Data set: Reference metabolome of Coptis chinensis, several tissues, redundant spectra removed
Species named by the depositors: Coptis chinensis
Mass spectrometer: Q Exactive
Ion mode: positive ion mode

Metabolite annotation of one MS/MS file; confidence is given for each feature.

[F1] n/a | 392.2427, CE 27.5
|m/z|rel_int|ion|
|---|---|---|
|86.0606|2049|C4H8NO+|
|93.0703|870|C7H9+|
|105.0702|820|C8H9+|
|119.0856|950|C9H11+|
|133.1013|1030|C10H13+|
|145.1011|900|C11H13+|
|173.0961|1960|C12H13O+|
|243.1743|820|C17H23O+ (loss of C5H11NO4)|
|261.1848|1369|C17H25O2+ (loss of C5H9NO3)|
|271.1686|1369|C18H23O2+ (loss of C4H11NO3)|
|289.1798|860|C18H25O3+ (loss of C4H9NO2)|
|356.2220|1040|C22H30NO3+ (loss of 2 H2O)|
|374.2324|3549|C22H32NO4+ (loss of H2O)|
|392.2429|9999|C22H34NO5+ (precursor)|
Call: Composition C22H34NO5+; not identified further.

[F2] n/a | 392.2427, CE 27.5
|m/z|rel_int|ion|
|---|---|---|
|81.0707|630|C6H9+|
|86.0607|2140|C4H8NO+|
|112.0763|650|C6H10NO+|
|119.0856|1020|C9H11+|
|133.1014|950|C10H13+|
|159.0807|700|C11H11O+|
|173.0961|840|C12H13O+|
|243.1732|660||
|261.1848|1300|C17H25O2+ (loss of C5H9NO3)|
|271.1690|1190|C18H23O2+ (loss of C4H11NO3)|
|289.1804|1190|C18H25O3+ (loss of C4H9NO2)|
|356.2218|910|C22H30NO3+ (loss of 2 H2O)|
|374.2321|3181|C22H32NO4+ (loss of H2O)|
|392.2430|9999|C22H34NO5+ (precursor)|
Call: Composition C22H34NO5+; not identified further.

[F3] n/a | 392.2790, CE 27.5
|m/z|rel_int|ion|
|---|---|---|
|69.0706|2519|C5H9+|
|80.0500|2099|C5H6N+|
|82.0658|9740|C5H8N+|
|94.0291|3200|C5H4NO+|
|95.0860|3320|C7H11+|
|108.0446|3081|C6H6NO+|
|110.0604|7460|C6H8NO+|
|112.0396|2881|C5H6NO2+|
|136.0393|4760|C7H6NO2+|
|330.2794|3759|C22H36NO+ (loss of CH2O3)|
|348.2902|4480|C22H38NO2+ (loss of CO2)|
|356.2581|3159|C23H34NO2+ (loss of 2 H2O)|
|374.2670|4560||
|392.2796|9999|C23H38NO4+ (precursor)|
Call: Composition C23H38NO4+; not identified further.

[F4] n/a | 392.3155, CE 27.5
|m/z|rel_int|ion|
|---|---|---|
|67.0551|450|C5H7+|
|69.0707|410|C5H9+|
|81.0707|890|C6H9+|
|86.0971|9999|C5H12N+|
|91.0546|410|C7H7+|
|93.0703|1180|C7H9+|
|95.0861|850|C7H11+|
|105.0705|430|C8H9+|
|107.0859|780|C8H11+|
|121.1012|440|C9H13+|
|132.1020|6298|C6H14NO2+|
|135.1168|430|C10H15+|
|256.2643|460|C16H34NO+ (loss of C8H8O2)|
|261.2218|470|C18H29O+ (loss of C6H13NO2)|
Call: Likely formula C24H41NO3 ([M+H]+, ion C24H42NO3+).

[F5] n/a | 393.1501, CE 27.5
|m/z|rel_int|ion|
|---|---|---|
|99.0447|1610|C5H7O2+|
|106.0659|950|C7H8N+|
|109.0288|1100|C6H5O2+|
|134.0602|6738|C8H8NO+|
|136.0393|1020|C7H6NO2+|
|136.0761|1510|C8H10NO+|
|162.0551|1190|C9H8NO2+|
|177.0657|5400|C9H9N2O2+|
|178.0498|2849|C9H8NO3+|
|179.0813|4140|C9H11N2O2+|
|223.0712|1750||
|339.1182|1060|C15H19N2O7+ (loss of 3 H2O)|
|357.1292|9999|C15H21N2O8+ (loss of 2 H2O)|
|375.1388|1520|C15H23N2O9+ (loss of H2O)|
Call: Best ion formula, uncertain: C15H25N2O10+.

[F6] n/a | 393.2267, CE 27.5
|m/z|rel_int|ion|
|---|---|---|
|69.0706|570|C5H9+|
|81.0706|1379|C6H9+|
|95.0860|780|C7H11+|
|99.0447|770|C5H7O2+|
|109.0651|590|C7H9O+|
|111.0444|1290|C6H7O2+|
|135.1171|590|C10H15+|
|137.0598|9999|C8H9O2+|
|147.1169|540|C11H15+|
|161.0962|600|C11H13O+|
|175.1120|620|C12H15O+|
|231.1743|580|C16H23O+ (loss of C6H10O5)|
|277.1800|7377|C17H25O3+ (loss of C5H8O3)|
|295.1915|1030|C17H27O4+ (loss of C5H6O2)|
Call: Composition C22H33O6+; not identified further.

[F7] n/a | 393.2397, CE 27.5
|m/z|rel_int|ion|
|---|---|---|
|57.0708|2871|C4H9+|
|67.0550|1090|C5H7+|
|69.0708|540|C5H9+|
|71.0863|2400|C5H11+|
|81.0706|1410|C6H9+|
|83.0862|820|C6H11+|
|85.1018|1300|C6H13+|
|95.0861|2359|C7H11+|
|97.1016|520|C7H13+|
|98.9846|5219|H4O4P+|
|109.1013|1130|C8H13+|
|123.1172|470|C9H15+|
|155.0104|9999|C3H8O5P+|
|239.2368|1579|C16H31O+ (loss of C3H7O5P)|
Call: Composition C19H38O6P+; not identified further.
Ranked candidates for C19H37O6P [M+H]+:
  CPA(16:0/0:0), CCCCCCCCCCCCCCCC(=O)OCC1COP(=O)(O)O1 30%
  other 70%

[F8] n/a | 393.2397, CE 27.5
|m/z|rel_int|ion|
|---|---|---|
|57.0708|3010|C4H9+|
|67.0551|900|C5H7+|
|69.0706|590|C5H9+|
|71.0863|2070|C5H11+|
|81.0706|1210|C6H9+|
|83.0863|820|C6H11+|
|85.1018|1150|C6H13+|
|95.0860|1789|C7H11+|
|98.9847|4350|H4O4P+|
|109.1016|970|C8H13+|
|155.0104|9999|C3H8O5P+|
|239.2369|1600|C16H31O+ (loss of C3H7O5P)|
|352.1497|390||
|393.2382|1020|C19H38O6P+ (precursor)|
Call: Composition C19H38O6P+; not identified further. Likely class: Glycerophospholipids.
Ranked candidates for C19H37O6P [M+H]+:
  CPA(16:0/0:0), CCCCCCCCCCCCCCCC(=O)OCC1COP(=O)(O)O1 30%
  other 70%
